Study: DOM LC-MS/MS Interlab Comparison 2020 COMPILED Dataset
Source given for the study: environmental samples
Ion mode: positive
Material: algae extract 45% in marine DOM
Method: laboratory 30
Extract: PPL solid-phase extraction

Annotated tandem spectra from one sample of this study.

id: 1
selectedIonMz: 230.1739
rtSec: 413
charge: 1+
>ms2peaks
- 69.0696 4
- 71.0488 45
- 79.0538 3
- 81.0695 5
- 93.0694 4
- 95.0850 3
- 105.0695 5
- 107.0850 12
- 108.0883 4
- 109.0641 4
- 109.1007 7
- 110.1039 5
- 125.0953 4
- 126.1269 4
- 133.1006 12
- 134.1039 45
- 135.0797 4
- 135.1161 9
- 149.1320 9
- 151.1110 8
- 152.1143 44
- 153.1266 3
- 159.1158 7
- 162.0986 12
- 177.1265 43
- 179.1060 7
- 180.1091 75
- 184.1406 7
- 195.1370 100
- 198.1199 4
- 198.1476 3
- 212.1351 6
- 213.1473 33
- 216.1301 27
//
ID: C12H24NO3+; most likely C12H20O3 as [M+NH4]+. No structure assigned.
Peaks:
  71.0488 C4H7O+
  81.0695 C6H9+
  93.0694 C7H9+
  105.0695 C8H9+
  107.0850 C8H11+
  109.1007 C8H13+
  133.1006 C10H13+ (loss of C2H11NO3)
  135.0797 C9H11O+ (loss of C3H13NO2)
  135.1161 C10H15+ (loss of C2H9NO3)
  149.1320 C11H17+ (loss of CH7NO3)
  151.1110 C10H15O+ (loss of C2H9NO2)
  159.1158 C12H15+ (loss of H9NO3)
  177.1265 C12H17O+ (loss of 2 H2O + NH3)
  195.1370 C12H19O2+ (loss of H2O + NH3)
  213.1473 C12H21O3+ (loss of NH3)

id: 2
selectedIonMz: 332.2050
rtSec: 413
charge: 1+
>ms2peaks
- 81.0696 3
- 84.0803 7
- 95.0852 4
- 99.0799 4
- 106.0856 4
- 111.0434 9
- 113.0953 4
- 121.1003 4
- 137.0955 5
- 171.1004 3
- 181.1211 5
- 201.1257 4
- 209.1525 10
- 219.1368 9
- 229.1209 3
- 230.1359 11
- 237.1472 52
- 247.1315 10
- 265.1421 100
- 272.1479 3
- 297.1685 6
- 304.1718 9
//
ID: C16H30NO6+; most likely C16H26O6 as [M+NH4]+. No structure assigned.
Peaks:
  99.0799 C6H11O+
  111.0434 C6H7O2+
  113.0953 C7H13O+
  137.0955 C9H13O+
  181.1211 C11H17O2+
  209.1525 C13H21O2+
  219.1368 C14H19O2+
  237.1472 C14H21O3+ (loss of C2H9NO3)
  247.1315 C15H19O3+ (loss of CH11NO3)
  265.1421 C15H21O4+ (loss of CH9NO2)
  297.1685 C16H25O5+ (loss of H2O + NH3)

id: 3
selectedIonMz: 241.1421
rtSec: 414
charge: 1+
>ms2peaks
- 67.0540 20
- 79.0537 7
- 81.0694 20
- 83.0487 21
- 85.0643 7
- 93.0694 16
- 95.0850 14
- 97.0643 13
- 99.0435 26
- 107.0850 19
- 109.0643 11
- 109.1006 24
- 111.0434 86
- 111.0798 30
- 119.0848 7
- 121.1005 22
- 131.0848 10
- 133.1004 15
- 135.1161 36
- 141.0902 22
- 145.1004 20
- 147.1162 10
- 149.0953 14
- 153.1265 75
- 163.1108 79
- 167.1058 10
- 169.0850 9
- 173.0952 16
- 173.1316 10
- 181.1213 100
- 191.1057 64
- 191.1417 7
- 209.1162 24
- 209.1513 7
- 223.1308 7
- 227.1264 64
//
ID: Composition C13H21O4+; not identified further.
Peaks:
  67.0540 C5H7+
  79.0537 C6H7+
  81.0694 C6H9+
  83.0487 C5H7O+
  85.0643 C5H9O+
  93.0694 C7H9+
  95.0850 C7H11+
  97.0643 C6H9O+
  99.0435 C5H7O2+
  107.0850 C8H11+
  109.0643 C7H9O+
  109.1006 C8H13+
  111.0434 C6H7O2+
  111.0798 C7H11O+
  119.0848 C9H11+
  121.1005 C9H13+
  131.0848 C10H11+
  133.1004 C10H13+
  135.1161 C10H15+
  141.0902 C8H13O2+
  145.1004 C11H13+ (loss of C2H8O4)
  147.1162 C11H15+ (loss of C2H6O4)
  149.0953 C10H13O+ (loss of C3H8O3)
  153.1265 C10H17O+ (loss of C3H4O3)
  163.1108 C11H15O+ (loss of C2H6O3)
  167.1058 C10H15O2+ (loss of C3H6O2)
  169.0850 C9H13O3+ (loss of C4H8O)
  173.0952 C12H13O+ (loss of CH8O3)
  181.1213 C11H17O2+ (loss of C2H4O2)
  191.1057 C12H15O2+ (loss of CH6O2)
  209.1162 C12H17O3+ (loss of CH4O)
  223.1308 C13H19O3+ (loss of H2O)
  227.1264 C12H19O4+ (loss of CH2)

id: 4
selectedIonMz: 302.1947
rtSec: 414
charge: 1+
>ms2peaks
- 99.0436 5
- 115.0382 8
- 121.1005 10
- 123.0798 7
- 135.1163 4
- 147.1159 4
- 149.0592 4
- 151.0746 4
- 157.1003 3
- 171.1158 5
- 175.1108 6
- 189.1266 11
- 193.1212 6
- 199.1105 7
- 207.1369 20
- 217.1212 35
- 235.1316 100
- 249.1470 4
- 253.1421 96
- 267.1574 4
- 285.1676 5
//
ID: Composition C15H28NO5+; not identified further.
Peaks:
  99.0436 C5H7O2+
  115.0382 C5H7O3+
  121.1005 C9H13+
  123.0798 C8H11O+
  135.1163 C10H15+
  149.0592 C9H9O2+
  171.1158 C13H15+
  175.1108 C12H15O+
  189.1266 C13H17O+
  193.1212 C12H17O2+
  199.1105 C14H15O+
  207.1369 C13H19O2+ (loss of C2H9NO3)
  217.1212 C14H17O2+ (loss of CH11NO3)
  235.1316 C14H19O3+ (loss of CH9NO2)
  253.1421 C14H21O4+ (loss of CH7NO)
  267.1574 C15H23O4+ (loss of H2O + NH3)
  285.1676 C15H25O5+ (loss of NH3)

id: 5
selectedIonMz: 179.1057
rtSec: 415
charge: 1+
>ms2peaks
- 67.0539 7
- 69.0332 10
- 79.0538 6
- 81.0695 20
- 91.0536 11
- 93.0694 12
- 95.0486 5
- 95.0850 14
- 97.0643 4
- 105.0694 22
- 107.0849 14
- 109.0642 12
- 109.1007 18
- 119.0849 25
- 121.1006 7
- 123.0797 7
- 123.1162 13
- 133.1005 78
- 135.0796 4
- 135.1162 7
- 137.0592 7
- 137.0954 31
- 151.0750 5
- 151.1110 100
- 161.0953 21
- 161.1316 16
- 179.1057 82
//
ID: Composition C11H15O2+; not identified further.
Peaks:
  67.0539 C5H7+
  69.0332 C4H5O+
  79.0538 C6H7+
  81.0695 C6H9+ (loss of C5H6O2)
  91.0536 C7H7+ (loss of C4H8O2)
  93.0694 C7H9+ (loss of C4H6O2)
  95.0486 C6H7O+ (loss of C5H8O)
  95.0850 C7H11+ (loss of C4H4O2)
  105.0694 C8H9+ (loss of C3H6O2)
  107.0849 C8H11+ (loss of C3H4O2)
  109.0642 C7H9O+ (loss of C4H6O)
  109.1007 C8H13+ (loss of C3H2O2)
  119.0849 C9H11+ (loss of C2H4O2)
  121.1006 C9H13+ (loss of C2H2O2)
  123.0797 C8H11O+ (loss of C3H4O)
  123.1162 C9H15+ (loss of C2O2)
  133.1005 C10H13+ (loss of CH2O2)
  135.0796 C9H11O+ (loss of C2H4O)
  135.1162 C10H15+ (loss of CO2)
  137.0592 C8H9O2+ (loss of C3H6)
  137.0954 C9H13O+ (loss of C2H2O)
  151.0750 C9H11O2+ (loss of C2H4)
  151.1110 C10H15O+ (loss of CO)
  161.0953 C11H13O+ (loss of H2O)
  179.1057 C11H15O2+ (precursor)

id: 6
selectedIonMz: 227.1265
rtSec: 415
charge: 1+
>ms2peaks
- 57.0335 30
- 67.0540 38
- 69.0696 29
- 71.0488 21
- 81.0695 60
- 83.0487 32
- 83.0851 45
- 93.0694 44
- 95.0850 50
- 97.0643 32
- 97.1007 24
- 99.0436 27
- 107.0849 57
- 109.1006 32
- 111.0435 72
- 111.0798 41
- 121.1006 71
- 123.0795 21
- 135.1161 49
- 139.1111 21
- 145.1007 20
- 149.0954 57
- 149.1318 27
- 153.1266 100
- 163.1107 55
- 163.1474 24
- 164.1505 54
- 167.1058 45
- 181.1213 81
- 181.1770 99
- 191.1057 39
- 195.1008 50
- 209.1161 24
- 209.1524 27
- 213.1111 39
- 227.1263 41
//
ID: Composition C12H19O4+; not identified further.
Peaks:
  57.0335 C3H5O+
  67.0540 C5H7+
  69.0696 C5H9+
  71.0488 C4H7O+
  81.0695 C6H9+
  83.0487 C5H7O+
  83.0851 C6H11+
  93.0694 C7H9+
  95.0850 C7H11+
  97.0643 C6H9O+
  97.1007 C7H13+
  99.0436 C5H7O2+
  107.0849 C8H11+
  109.1006 C8H13+
  111.0435 C6H7O2+
  111.0798 C7H11O+
  121.1006 C9H13+
  123.0795 C8H11O+
  135.1161 C10H15+ (loss of C2H4O4)
  139.1111 C9H15O+ (loss of C3H4O3)
  145.1007 C11H13+ (loss of CH6O4)
  149.0954 C10H13O+ (loss of C2H6O3)
  149.1318 C11H17+ (loss of CH2O4)
  153.1266 C10H17O+ (loss of C2H2O3)
  163.1107 C11H15O+ (loss of CH2O2 + H2O)
  167.1058 C10H15O2+ (loss of C2H4O2)
  181.1213 C11H17O2+ (loss of CH2O2)
  191.1057 C12H15O2+ (loss of 2 H2O)
  195.1008 C11H15O3+ (loss of CH4O)
  209.1161 C12H17O3+ (loss of H2O)
  213.1111 C11H17O4+ (loss of CH2)
  227.1263 C12H19O4+ (precursor)

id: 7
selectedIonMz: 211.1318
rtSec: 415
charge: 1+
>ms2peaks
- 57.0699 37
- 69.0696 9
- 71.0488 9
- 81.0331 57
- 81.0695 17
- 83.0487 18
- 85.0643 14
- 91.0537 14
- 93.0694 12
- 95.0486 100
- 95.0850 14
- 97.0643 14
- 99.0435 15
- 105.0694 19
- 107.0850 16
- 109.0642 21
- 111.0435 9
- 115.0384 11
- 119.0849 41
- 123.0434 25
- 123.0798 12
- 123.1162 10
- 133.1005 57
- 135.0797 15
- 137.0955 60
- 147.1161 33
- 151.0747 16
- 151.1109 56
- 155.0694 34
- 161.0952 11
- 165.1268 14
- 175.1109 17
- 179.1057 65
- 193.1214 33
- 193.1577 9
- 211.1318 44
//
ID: Composition C12H19O3+; not identified further.
Peaks:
  57.0699 C4H9+
  69.0696 C5H9+
  71.0488 C4H7O+
  81.0331 C5H5O+
  81.0695 C6H9+
  83.0487 C5H7O+
  85.0643 C5H9O+
  91.0537 C7H7+
  93.0694 C7H9+
  95.0486 C6H7O+
  95.0850 C7H11+
  97.0643 C6H9O+
  99.0435 C5H7O2+
  105.0694 C8H9+
  107.0850 C8H11+
  109.0642 C7H9O+
  111.0435 C6H7O2+
  115.0384 C5H7O3+ (loss of C7H12)
  119.0849 C9H11+ (loss of C3H8O3)
  123.0434 C7H7O2+ (loss of C5H12O)
  123.0798 C8H11O+ (loss of C4H8O2)
  123.1162 C9H15+ (loss of C3H4O3)
  133.1005 C10H13+ (loss of C2H6O3)
  135.0797 C9H11O+ (loss of C3H8O2)
  137.0955 C9H13O+ (loss of C3H6O2)
  147.1161 C11H15+ (loss of CH2O2 + H2O)
  151.0747 C9H11O2+ (loss of C3H8O)
  151.1109 C10H15O+ (loss of C2H4O2)
  155.0694 C8H11O3+ (loss of C4H8)
  161.0952 C11H13O+ (loss of CH6O2)
  165.1268 C11H17O+ (loss of CH2O2)
  175.1109 C12H15O+ (loss of 2 H2O)
  179.1057 C11H15O2+ (loss of CH4O)
  193.1214 C12H17O2+ (loss of H2O)
  211.1318 C12H19O3+ (precursor)

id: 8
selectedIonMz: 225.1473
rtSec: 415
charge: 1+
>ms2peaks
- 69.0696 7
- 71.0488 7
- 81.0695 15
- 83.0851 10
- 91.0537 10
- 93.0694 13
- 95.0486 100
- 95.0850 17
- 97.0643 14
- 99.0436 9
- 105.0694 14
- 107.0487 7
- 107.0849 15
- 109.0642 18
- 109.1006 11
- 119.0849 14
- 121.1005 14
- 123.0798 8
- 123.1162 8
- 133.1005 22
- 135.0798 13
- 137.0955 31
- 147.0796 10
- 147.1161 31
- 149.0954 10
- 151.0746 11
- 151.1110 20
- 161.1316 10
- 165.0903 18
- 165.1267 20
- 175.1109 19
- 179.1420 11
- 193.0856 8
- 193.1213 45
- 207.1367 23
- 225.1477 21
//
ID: Composition C13H21O3+; not identified further.
Peaks:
  69.0696 C5H9+
  71.0488 C4H7O+
  81.0695 C6H9+
  83.0851 C6H11+
  91.0537 C7H7+
  93.0694 C7H9+
  95.0486 C6H7O+
  95.0850 C7H11+
  97.0643 C6H9O+
  99.0436 C5H7O2+
  105.0694 C8H9+
  107.0487 C7H7O+
  107.0849 C8H11+
  109.0642 C7H9O+
  109.1006 C8H13+
  119.0849 C9H11+
  121.1005 C9H13+
  123.0798 C8H11O+
  123.1162 C9H15+
  133.1005 C10H13+ (loss of C3H8O3)
  135.0798 C9H11O+ (loss of C4H10O2)
  137.0955 C9H13O+ (loss of C4H8O2)
  147.0796 C10H11O+ (loss of C3H10O2)
  147.1161 C11H15+ (loss of C2H6O3)
  149.0954 C10H13O+ (loss of C3H8O2)
  151.0746 C9H11O2+ (loss of C4H10O)
  151.1110 C10H15O+ (loss of C3H6O2)
  161.1316 C12H17+ (loss of CH2O2 + H2O)
  165.0903 C10H13O2+ (loss of C3H8O)
  165.1267 C11H17O+ (loss of C2H4O2)
  175.1109 C12H15O+ (loss of CH6O2)
  179.1420 C12H19O+ (loss of CH2O2)
  193.1213 C12H17O2+ (loss of CH4O)
  207.1367 C13H19O2+ (loss of H2O)
  225.1477 C13H21O3+ (precursor)
